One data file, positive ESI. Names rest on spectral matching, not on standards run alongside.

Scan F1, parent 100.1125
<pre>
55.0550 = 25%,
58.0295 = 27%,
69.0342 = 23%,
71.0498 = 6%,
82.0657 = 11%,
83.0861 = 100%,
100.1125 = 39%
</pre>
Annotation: Putatively Cyclohexylamine (C6H13N, [M+H]+): NC1CCCCC1. Retention time: 15.8 min. Collision energy 20.
Fragment ions: 100.1125 C6H14N+ (precursor) | 83.0861 C6H11+ (loss of NH3) | 55.0550 C4H7+ (loss of C2H7N)

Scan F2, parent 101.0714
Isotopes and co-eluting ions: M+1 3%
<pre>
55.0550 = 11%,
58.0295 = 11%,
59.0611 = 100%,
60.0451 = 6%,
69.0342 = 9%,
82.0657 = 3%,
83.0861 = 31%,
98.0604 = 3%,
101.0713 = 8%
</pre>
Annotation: Likely formula C4H8N2O ([M+H]+, ion C4H9N2O+). Likely class: Carboxylic acids and derivatives. Retention time: 15.9 min. Collision energy 20.
Fragment ions: 101.0713 C4H9N2O+ (precursor) | 60.0451 C2H6NO+ (loss of C2H3N) | 59.0611 C2H7N2+ (loss of C2H2O) | 58.0295 C2H4NO+ (loss of C2H5N)
Structure candidates for C4H8N2O [M+H]+, most likely first: CC(=O)N(C)C=N (in silico): 20% | none of these: 80%

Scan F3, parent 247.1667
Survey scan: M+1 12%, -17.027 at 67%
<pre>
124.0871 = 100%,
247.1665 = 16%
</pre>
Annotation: The ion is C12H19N6+. Retention time: 16.0 min. Collision energy 20.
Fragment ions: 247.1665 C12H19N6+ (precursor) | 124.0871 C6H10N3+

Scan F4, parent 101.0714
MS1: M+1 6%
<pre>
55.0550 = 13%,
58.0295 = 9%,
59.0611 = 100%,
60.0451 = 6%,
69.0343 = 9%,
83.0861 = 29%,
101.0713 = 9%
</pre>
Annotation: Likely formula C4H8N2O ([M+H]+, ion C4H9N2O+). Likely class: Carboxylic acids and derivatives. Retention time: 16.1 min. Collision energy 20.
Fragment ions: 101.0713 C4H9N2O+ (precursor) | 60.0451 C2H6NO+ (loss of C2H3N) | 59.0611 C2H7N2+ (loss of C2H2O) | 58.0295 C2H4NO+ (loss of C2H5N)
Structure candidates for C4H8N2O [M+H]+, most likely first: CC(=O)N(C)C=N (in silico): 20% | none of these: 80%

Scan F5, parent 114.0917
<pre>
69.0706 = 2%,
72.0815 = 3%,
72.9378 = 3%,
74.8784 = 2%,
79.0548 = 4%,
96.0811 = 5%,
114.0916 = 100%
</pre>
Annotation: The ion is C6H12NO+. Retention time: 16.1 min. Collision energy 20.
Fragment ions: 114.0916 C6H12NO+ (precursor) | 96.0811 C6H10N+ (loss of H2O) | 79.0548 C6H7+ (loss of H2O + NH3) | 72.0815 C4H10N+ (loss of C2H2O) | 69.0706 C5H9+ (loss of CH3NO)

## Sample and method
Mass spectrometer: Thermo Q Exactive HF hybrid Orbitrap
Run type: pooled QC
Sample: material: Phytoplankton
Project: Kīlauea lava fuels phytoplankton bloom in the North Pacific Ocean - study of particulate metabolites
